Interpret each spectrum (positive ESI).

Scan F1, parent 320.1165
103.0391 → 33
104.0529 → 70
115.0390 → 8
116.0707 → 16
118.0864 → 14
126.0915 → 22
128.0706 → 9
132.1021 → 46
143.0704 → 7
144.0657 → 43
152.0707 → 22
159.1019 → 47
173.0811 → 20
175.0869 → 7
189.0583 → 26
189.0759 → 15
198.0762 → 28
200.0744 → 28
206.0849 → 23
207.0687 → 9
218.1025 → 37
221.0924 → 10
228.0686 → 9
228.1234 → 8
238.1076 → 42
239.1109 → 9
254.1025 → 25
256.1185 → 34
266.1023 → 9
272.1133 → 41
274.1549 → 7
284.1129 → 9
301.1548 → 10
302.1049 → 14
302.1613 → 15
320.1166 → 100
Best ion formula, uncertain: C13H22NO6S+. (p = 0.52). Elutes at 132 s.
Fragment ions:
  103.0391: C4H7O3+
  104.0529: C4H10NS+
  115.0390: C5H7O3+
  116.0707: C5H10NO2+
  118.0864: C5H12NO2+
  126.0915: C7H12NO+
  128.0706: C6H10NO2+
  132.1021: C6H14NO2+
  143.0704: C7H11O3+
  144.0657: C6H10NO3+
  152.0707: C8H10NO2+
  159.1019: C8H15O3+
  173.0811: C8H13O4+
  189.0583: C8H13O3S+
  189.0759: C8H13O5+
  198.0762: C9H12NO4+
  200.0744: C9H14NO2S+
  206.0849: C8H16NO3S+
  207.0687: C8H15O4S+
  218.1025: C9H16NO5+
  228.0686: C10H14NO3S+ (loss of C3H8O3)
  228.1234: C11H18NO4+ (loss of C2H4O2S)
  238.1076: C12H16NO4+ (loss of CH6O2S)
  254.1025: C12H16NO5+ (loss of CH6OS)
  256.1185: C12H18NO5+ (loss of CH4OS)
  266.1023: C13H16NO5+ (loss of H6OS)
  272.1133: C12H18NO6+ (loss of CH4S)
  284.1129: C13H18NO6+ (loss of H4S)
  302.1049: C13H20NO5S+ (loss of H2O)
  320.1166: C13H22NO6S+ (precursor)

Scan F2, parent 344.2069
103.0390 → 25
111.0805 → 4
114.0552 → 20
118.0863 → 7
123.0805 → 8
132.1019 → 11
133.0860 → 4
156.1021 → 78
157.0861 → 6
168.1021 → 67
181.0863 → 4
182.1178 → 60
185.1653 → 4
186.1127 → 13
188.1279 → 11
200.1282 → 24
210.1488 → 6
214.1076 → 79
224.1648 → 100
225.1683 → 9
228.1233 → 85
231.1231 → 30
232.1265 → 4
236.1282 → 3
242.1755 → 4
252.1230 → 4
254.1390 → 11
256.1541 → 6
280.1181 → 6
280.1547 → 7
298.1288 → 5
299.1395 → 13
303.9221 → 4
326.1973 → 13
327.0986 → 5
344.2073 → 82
Likely formula C17H29NO6 ([M+H]+, ion C17H30NO6+). (p = 0.87). Elutes at 236 s.
Fragment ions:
  103.0390: C4H7O3+
  114.0552: C5H8NO2+
  118.0863: C5H12NO2+
  123.0805: C8H11O+
  132.1019: C6H14NO2+
  156.1021: C8H14NO2+
  157.0861: C8H13O3+
  168.1021: C9H14NO2+
  181.0863: C10H13O3+
  182.1178: C10H16NO2+
  186.1127: C9H16NO3+
  188.1279: C9H18NO3+
  200.1282: C10H18NO3+
  210.1488: C12H20NO2+
  214.1076: C10H16NO4+
  224.1648: C13H22NO2+
  228.1233: C11H18NO4+
  231.1231: C11H19O5+
  242.1755: C13H24NO3+
  254.1390: C13H20NO4+ (loss of C4H10O2)
  256.1541: C13H22NO4+ (loss of C4H8O2)
  280.1547: C15H22NO4+ (loss of C2H8O2)
  326.1973: C17H28NO5+ (loss of H2O)
  344.2073: C17H30NO6+ (precursor)

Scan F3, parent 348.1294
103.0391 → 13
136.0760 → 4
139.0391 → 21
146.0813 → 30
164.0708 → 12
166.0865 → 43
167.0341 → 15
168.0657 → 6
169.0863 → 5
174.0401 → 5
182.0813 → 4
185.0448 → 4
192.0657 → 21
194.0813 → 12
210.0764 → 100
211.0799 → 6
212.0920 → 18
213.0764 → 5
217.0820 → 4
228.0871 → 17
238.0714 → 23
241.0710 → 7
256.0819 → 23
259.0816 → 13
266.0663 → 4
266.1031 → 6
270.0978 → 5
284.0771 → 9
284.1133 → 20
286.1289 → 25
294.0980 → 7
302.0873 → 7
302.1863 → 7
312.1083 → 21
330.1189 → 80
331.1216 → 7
The ion is C14H22NO9+. (p = 1.00). Elutes at 65 s.
Fragment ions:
  103.0391: C4H7O3+
  139.0391: C7H7O3+
  146.0813: C6H12NO3+
  164.0708: C9H10NO2+
  166.0865: C9H12NO2+
  167.0341: C8H7O4+
  168.0657: C8H10NO3+
  169.0863: C9H13O3+
  174.0401: C6H8NO5+
  185.0448: C8H9O5+
  194.0813: C10H12NO3+
  210.0764: C10H12NO4+
  212.0920: C10H14NO4+
  213.0764: C10H13O5+
  228.0871: C10H14NO5+
  238.0714: C11H12NO5+
  241.0710: C11H13O6+
  256.0819: C11H14NO6+ (loss of C3H8O3)
  259.0816: C11H15O7+ (loss of C3H7NO2)
  266.1031: C13H16NO5+ (loss of CH6O4)
  270.0978: C12H16NO6+ (loss of C2H6O3)
  284.0771: C12H14NO7+ (loss of C2H8O2)
  284.1133: C13H18NO6+ (loss of CH2O2 + H2O)
  286.1289: C13H20NO6+ (loss of CH2O3)
  294.0980: C14H16NO6+ (loss of 3 H2O)
  302.0873: C12H16NO8+ (loss of C2H6O)
  312.1083: C14H18NO7+ (loss of 2 H2O)
  330.1189: C14H20NO8+ (loss of H2O)

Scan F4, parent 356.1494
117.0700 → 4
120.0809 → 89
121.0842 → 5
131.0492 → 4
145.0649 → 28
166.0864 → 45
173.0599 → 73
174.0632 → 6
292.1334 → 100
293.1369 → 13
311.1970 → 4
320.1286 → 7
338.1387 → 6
Likely formula C20H21NO5 ([M+H]+, ion C20H22NO5+). Class: Carboxylic acids and derivatives. (p = 1.00). Elutes at 297 s.
Chance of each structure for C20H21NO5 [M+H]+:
  O=C(O)CC(Cc1ccccc1)C(=O)NC(Cc1ccccc1)C(=O)O (in silico) (0.07)
  O=C(CC(Cc1ccccc1)C(=O)O)NC(Cc1ccccc1)C(=O)O (in silico) (0.05)
  not listed (0.88)
Fragment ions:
  120.0809: C8H10N+
  145.0649: C10H9O+
  166.0864: C9H12NO2+
  173.0599: C11H9O2+
  292.1334: C19H18NO2+ (loss of CH2O2 + H2O)
  320.1286: C20H18NO3+ (loss of 2 H2O)
  338.1387: C20H20NO4+ (loss of H2O)

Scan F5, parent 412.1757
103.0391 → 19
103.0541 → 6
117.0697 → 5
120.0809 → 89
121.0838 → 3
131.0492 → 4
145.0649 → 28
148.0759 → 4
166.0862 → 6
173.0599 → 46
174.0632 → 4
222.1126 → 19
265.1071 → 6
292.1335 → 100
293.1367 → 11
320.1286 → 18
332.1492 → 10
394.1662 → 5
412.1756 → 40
The ion is C23H26NO6+. (p = 0.91). Elutes at 265 s.
Fragment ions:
  103.0391: C4H7O3+
  103.0541: C8H7+
  117.0697: C9H9+
  120.0809: C8H10N+
  145.0649: C10H9O+
  148.0759: C9H10NO+
  166.0862: C9H12NO2+
  173.0599: C11H9O2+
  222.1126: C12H16NO3+
  265.1071: C14H17O5+
  292.1335: C19H18NO2+
  320.1286: C20H18NO3+ (loss of C3H8O3)
  332.1492: C18H22NO5+ (loss of C5H4O)
  394.1662: C23H24NO5+ (loss of H2O)
  412.1756: C23H26NO6+ (precursor)

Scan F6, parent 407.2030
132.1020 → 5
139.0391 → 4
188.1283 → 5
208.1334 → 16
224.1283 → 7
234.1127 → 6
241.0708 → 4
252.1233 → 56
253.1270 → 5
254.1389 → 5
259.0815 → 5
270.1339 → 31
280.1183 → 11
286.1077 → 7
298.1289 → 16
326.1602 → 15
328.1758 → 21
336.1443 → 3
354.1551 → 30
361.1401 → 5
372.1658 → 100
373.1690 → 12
The ion is C17H31N2O9+. Another ion of the same compound would help confirm this. (p = 0.91). Elutes at 161 s.
Fragment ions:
  132.1020: C6H14NO2+
  188.1283: C9H18NO3+
  208.1334: C12H18NO2+
  224.1283: C12H18NO3+
  254.1389: C13H20NO4+
  259.0815: C11H15O7+
  270.1339: C13H20NO5+
  280.1183: C14H18NO5+
  298.1289: C14H20NO6+
  326.1602: C16H24NO6+ (loss of CH7NO3)
  328.1758: C16H26NO6+ (loss of CH5NO3)
  354.1551: C17H24NO7+ (loss of 2 H2O + NH3)
  372.1658: C17H26NO8+ (loss of H2O + NH3)

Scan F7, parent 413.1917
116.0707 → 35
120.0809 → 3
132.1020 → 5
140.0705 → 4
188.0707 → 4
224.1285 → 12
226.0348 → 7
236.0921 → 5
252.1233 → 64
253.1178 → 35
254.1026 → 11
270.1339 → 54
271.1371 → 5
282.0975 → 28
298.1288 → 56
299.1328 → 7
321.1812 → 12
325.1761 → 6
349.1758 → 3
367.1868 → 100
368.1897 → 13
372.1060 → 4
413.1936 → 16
Likely formula C19H28N2O8 ([M+H]+, ion C19H29N2O8+). Class: Carboxylic acids and derivatives. (p = 0.90). Elutes at 189 s.
Fragment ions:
  116.0707: C5H10NO2+
  132.1020: C6H14NO2+
  140.0705: C7H10NO2+
  188.0707: C11H10NO2+
  224.1285: C12H18NO3+
  226.0348: C9H8NO6+
  236.0921: C12H14NO4+
  252.1233: C13H18NO4+
  253.1178: C12H17N2O4+
  254.1026: C12H16NO5+
  270.1339: C13H20NO5+
  282.0975: C13H16NO6+
  298.1288: C14H20NO6+
  321.1812: C17H25N2O4+ (loss of C2H4O4)
  325.1761: C16H25N2O5+ (loss of C3H4O3)
  367.1868: C18H27N2O6+ (loss of CH2O2)
  413.1936: C19H29N2O8+ (precursor)

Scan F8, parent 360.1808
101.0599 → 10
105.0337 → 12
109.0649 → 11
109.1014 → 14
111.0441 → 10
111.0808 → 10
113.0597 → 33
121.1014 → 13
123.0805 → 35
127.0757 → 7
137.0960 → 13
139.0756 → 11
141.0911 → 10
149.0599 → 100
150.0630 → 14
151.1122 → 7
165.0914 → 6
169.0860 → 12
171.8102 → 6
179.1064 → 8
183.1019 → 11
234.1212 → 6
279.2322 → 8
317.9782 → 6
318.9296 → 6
The ion is C20H26NO5+. (p = 0.99). Elutes at 413 s.
Fragment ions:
  101.0599: C5H9O2+
  105.0337: C7H5O+
  109.0649: C7H9O+
  109.1014: C8H13+
  111.0441: C6H7O2+
  111.0808: C7H11O+
  113.0597: C6H9O2+
  121.1014: C9H13+
  123.0805: C8H11O+
  127.0757: C7H11O2+
  137.0960: C9H13O+
  139.0756: C8H11O2+
  141.0911: C8H13O2+
  149.0599: C9H9O2+
  151.1122: C10H15O+
  165.0914: C10H13O2+
  169.0860: C9H13O3+
  179.1064: C11H15O2+
  183.1019: C10H15O3+

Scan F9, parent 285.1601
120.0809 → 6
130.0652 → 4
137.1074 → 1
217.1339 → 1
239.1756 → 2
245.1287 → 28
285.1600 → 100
The ion is C17H21N2O2+. (p = 1.00). Elutes at 170 s.
Fragment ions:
  120.0809: C8H10N+
  130.0652: C9H8N+
  245.1287: C14H17N2O2+ (loss of C3H4)
  285.1600: C17H21N2O2+ (precursor)

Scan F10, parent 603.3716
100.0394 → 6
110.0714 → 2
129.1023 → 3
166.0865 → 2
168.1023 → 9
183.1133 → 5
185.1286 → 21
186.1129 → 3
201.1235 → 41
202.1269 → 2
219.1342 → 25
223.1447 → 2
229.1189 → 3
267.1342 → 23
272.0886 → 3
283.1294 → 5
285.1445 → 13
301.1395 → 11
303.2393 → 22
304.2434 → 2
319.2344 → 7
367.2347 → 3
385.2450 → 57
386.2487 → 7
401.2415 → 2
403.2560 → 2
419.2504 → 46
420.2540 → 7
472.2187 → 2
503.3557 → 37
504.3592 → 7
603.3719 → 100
Likely formula C27H50N6O9 ([M+H]+, ion C27H51N6O9+). (p = 0.99). Elutes at 133 s.
Chance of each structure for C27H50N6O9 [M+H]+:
  NCCCCCNC(=O)CCC(=O)N(O)CCCCCNC(=O)CCC(=O)N(O)CCCCCNC(=O)CCC(=O)O (in silico) (0.12)
  not listed (0.88)
Fragment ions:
  100.0394: C4H6NO2+
  129.1023: C6H13N2O+
  168.1023: C9H14NO2+
  183.1133: C9H15N2O2+
  185.1286: C9H17N2O2+
  186.1129: C9H16NO3+
  201.1235: C9H17N2O3+
  219.1342: C9H19N2O4+
  267.1342: C13H19N2O4+
  272.0886: C10H14N3O6+
  285.1445: C13H21N2O5+
  301.1395: C13H21N2O6+
  303.2393: C14H31N4O3+
  319.2344: C14H31N4O4+
  367.2347: C18H31N4O4+
  419.2504: C18H35N4O7+
  503.3557: C23H47N6O6+
  603.3719: C27H51N6O9+ (precursor)

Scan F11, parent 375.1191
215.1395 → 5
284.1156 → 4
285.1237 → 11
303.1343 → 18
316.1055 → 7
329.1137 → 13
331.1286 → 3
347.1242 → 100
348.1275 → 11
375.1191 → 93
Best ion formula, uncertain: C18H19N2O7+. (p = 0.56). Elutes at 206 s.
Fragment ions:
  285.1237: C16H17N2O3+ (loss of C2H2O4)
  303.1343: C16H19N2O4+ (loss of C2O3)
  329.1137: C17H17N2O5+ (loss of CH2O2)
  347.1242: C17H19N2O6+ (loss of CO)
  375.1191: C18H19N2O7+ (precursor)

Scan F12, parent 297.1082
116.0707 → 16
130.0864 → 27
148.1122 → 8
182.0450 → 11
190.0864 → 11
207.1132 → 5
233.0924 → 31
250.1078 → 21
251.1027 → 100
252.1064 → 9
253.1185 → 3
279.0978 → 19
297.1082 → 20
The ion is C13H17N2O6+. Class: Carboxylic acids and derivatives. (p = 1.00). Elutes at 48 s.
Fragment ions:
  116.0707: C5H10NO2+
  130.0864: C6H12NO2+
  148.1122: C10H14N+
  182.0450: C8H8NO4+
  190.0864: C11H12NO2+
  207.1132: C11H15N2O2+ (loss of C2H2O4)
  233.0924: C12H13N2O3+ (loss of CH2O2 + H2O)
  251.1027: C12H15N2O4+ (loss of CH2O2)
  279.0978: C13H15N2O5+ (loss of H2O)
  297.1082: C13H17N2O6+ (precursor)

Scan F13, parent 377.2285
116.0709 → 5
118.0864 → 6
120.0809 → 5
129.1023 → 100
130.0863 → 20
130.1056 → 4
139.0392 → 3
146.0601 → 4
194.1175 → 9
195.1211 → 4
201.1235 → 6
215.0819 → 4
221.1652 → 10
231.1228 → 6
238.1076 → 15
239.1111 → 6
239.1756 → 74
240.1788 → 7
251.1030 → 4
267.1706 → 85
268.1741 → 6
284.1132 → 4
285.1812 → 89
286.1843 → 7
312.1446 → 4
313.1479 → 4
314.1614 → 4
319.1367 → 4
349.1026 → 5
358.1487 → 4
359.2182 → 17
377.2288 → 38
Likely formula C17H32N2O7 ([M+H]+, ion C17H33N2O7+). (p = 0.86). Elutes at 126 s.
Fragment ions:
  116.0709: C5H10NO2+
  118.0864: C5H12NO2+
  120.0809: C8H10N+
  129.1023: C6H13N2O+
  130.0863: C6H12NO2+
  194.1175: C11H16NO2+
  201.1235: C9H17N2O3+
  231.1228: C11H19O5+
  239.1756: C13H23N2O2+
  267.1706: C14H23N2O3+
  285.1812: C14H25N2O4+ (loss of C3H8O3)
  359.2182: C17H31N2O6+ (loss of H2O)
  377.2288: C17H33N2O7+ (precursor)

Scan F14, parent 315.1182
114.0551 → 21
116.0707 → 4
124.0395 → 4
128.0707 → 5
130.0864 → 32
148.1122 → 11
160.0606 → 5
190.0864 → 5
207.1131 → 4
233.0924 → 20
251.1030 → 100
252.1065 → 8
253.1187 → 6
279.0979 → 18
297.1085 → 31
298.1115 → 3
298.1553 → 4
The ion is C13H19N2O7+. (p = 0.98). Elutes at 41 s.
Fragment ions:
  114.0551: C5H8NO2+
  116.0707: C5H10NO2+
  128.0707: C6H10NO2+
  130.0864: C6H12NO2+
  148.1122: C10H14N+
  160.0606: C6H10NO4+
  190.0864: C11H12NO2+
  233.0924: C12H13N2O3+ (loss of CH6O4)
  251.1030: C12H15N2O4+ (loss of CH2O2 + H2O)
  253.1187: C12H17N2O4+ (loss of CH2O3)
  279.0979: C13H15N2O5+ (loss of 2 H2O)
  297.1085: C13H17N2O6+ (loss of H2O)

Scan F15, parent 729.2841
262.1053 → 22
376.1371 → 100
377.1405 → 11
Likely formula C17H23NO7 ([2M+Na]+, ion C34H46N2NaO14+). Class: Carboxylic acids and derivatives. Another ion of the same compound would help confirm this. (p = 0.91). Elutes at 189 s.
Fragment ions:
  262.1053: C12H17NNaO4+
  376.1371: C17H23NNaO7+

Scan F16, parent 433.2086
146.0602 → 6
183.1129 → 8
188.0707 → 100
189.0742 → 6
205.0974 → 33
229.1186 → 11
Likely formula C21H28N4O6 ([M+H]+, ion C21H29N4O6+). (p = 0.96). Elutes at 59 s.
Fragment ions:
  146.0602: C9H8NO+
  183.1129: C9H15N2O2+
  188.0707: C11H10NO2+
  205.0974: C11H13N2O2+
  229.1186: C10H17N2O4+

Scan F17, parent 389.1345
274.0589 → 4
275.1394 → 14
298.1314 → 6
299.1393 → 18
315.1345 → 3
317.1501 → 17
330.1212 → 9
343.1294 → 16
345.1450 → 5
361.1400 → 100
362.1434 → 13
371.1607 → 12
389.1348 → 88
Best ion formula, uncertain: C19H21N2O7+. (p = 0.74). Elutes at 241 s.
Fragment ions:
  275.1394: C15H19N2O3+
  299.1393: C17H19N2O3+ (loss of C2H2O4)
  317.1501: C17H21N2O4+ (loss of C2O3)
  343.1294: C18H19N2O5+ (loss of CH2O2)
  345.1450: C18H21N2O5+ (loss of CO2)
  361.1400: C18H21N2O6+ (loss of CO)
  389.1348: C19H21N2O7+ (precursor)

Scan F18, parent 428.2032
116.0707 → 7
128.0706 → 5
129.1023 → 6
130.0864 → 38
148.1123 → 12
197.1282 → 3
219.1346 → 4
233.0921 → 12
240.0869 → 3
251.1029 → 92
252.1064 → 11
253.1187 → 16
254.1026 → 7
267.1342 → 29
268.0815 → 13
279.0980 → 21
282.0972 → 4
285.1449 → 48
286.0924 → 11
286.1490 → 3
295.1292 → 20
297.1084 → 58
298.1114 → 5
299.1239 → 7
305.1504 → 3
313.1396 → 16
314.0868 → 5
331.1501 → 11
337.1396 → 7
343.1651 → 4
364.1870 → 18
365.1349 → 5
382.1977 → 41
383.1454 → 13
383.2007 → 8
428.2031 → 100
Likely formula C19H29N3O8 ([M+H]+, ion C19H30N3O8+). (p = 0.82). Elutes at 93 s.
Fragment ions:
  116.0707: C5H10NO2+
  128.0706: C6H10NO2+
  129.1023: C6H13N2O+
  130.0864: C6H12NO2+
  148.1123: C10H14N+
  219.1346: C9H19N2O4+
  233.0921: C12H13N2O3+
  251.1029: C12H15N2O4+
  253.1187: C12H17N2O4+
  254.1026: C12H16NO5+
  267.1342: C13H19N2O4+
  268.0815: C12H14NO6+
  279.0980: C13H15N2O5+
  282.0972: C13H16NO6+
  285.1449: C13H21N2O5+
  286.0924: C12H16NO7+
  295.1292: C14H19N2O5+
  297.1084: C13H17N2O6+
  299.1239: C13H19N2O6+
  313.1396: C14H21N2O6+
  314.0868: C13H16NO8+
  331.1501: C14H23N2O7+ (loss of C5H7NO)
  337.1396: C16H21N2O6+ (loss of C3H9NO2)
  364.1870: C18H26N3O5+ (loss of CH2O2 + H2O)
  365.1349: C17H21N2O7+ (loss of C2H9NO)
  382.1977: C18H28N3O6+ (loss of CH2O2)
  383.1454: C17H23N2O8+ (loss of C2H7N)
  428.2031: C19H30N3O8+ (precursor)

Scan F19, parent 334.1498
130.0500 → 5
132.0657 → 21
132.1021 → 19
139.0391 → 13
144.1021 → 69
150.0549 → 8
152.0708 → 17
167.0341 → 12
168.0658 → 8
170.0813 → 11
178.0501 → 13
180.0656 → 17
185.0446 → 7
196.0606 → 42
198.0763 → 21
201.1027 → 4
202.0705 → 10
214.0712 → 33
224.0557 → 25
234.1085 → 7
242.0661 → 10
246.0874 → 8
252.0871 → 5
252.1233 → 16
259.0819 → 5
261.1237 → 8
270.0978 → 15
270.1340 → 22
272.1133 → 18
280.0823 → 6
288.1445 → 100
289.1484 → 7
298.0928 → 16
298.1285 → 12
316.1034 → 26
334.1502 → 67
Likely formula C14H23NO8 ([M+H]+, ion C14H24NO8+). Class: Carboxylic acids and derivatives. (p = 0.97). Elutes at 37 s.
Fragment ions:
  130.0500: C5H8NO3+
  132.0657: C5H10NO3+
  132.1021: C6H14NO2+
  139.0391: C7H7O3+
  144.1021: C7H14NO2+
  150.0549: C8H8NO2+
  152.0708: C8H10NO2+
  167.0341: C8H7O4+
  168.0658: C8H10NO3+
  170.0813: C8H12NO3+
  178.0501: C9H8NO3+
  180.0656: C9H10NO3+
  185.0446: C8H9O5+
  198.0763: C9H12NO4+
  202.0705: C8H12NO5+
  214.0712: C9H12NO5+
  252.0871: C12H14NO5+ (loss of C2H10O3)
  252.1233: C13H18NO4+ (loss of CH6O4)
  259.0819: C11H15O7+ (loss of C3H9NO)
  270.0978: C12H16NO6+ (loss of C2H8O2)
  270.1340: C13H20NO5+ (loss of CH2O2 + H2O)
  272.1133: C12H18NO6+ (loss of C2H6O2)
  288.1445: C13H22NO6+ (loss of CH2O2)
  298.1285: C14H20NO6+ (loss of 2 H2O)
  334.1502: C14H24NO8+ (precursor)

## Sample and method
Organism: Streptomyces sp. BK329
Acquired on: Q Exactive
Strain: Streptomyces sp. BK329
Method: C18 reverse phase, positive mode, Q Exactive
Extract: methanol-water (1:1)
Medium: R2A
Material: culture supernatant
Dataset: Populus trees 153 microbial isolates
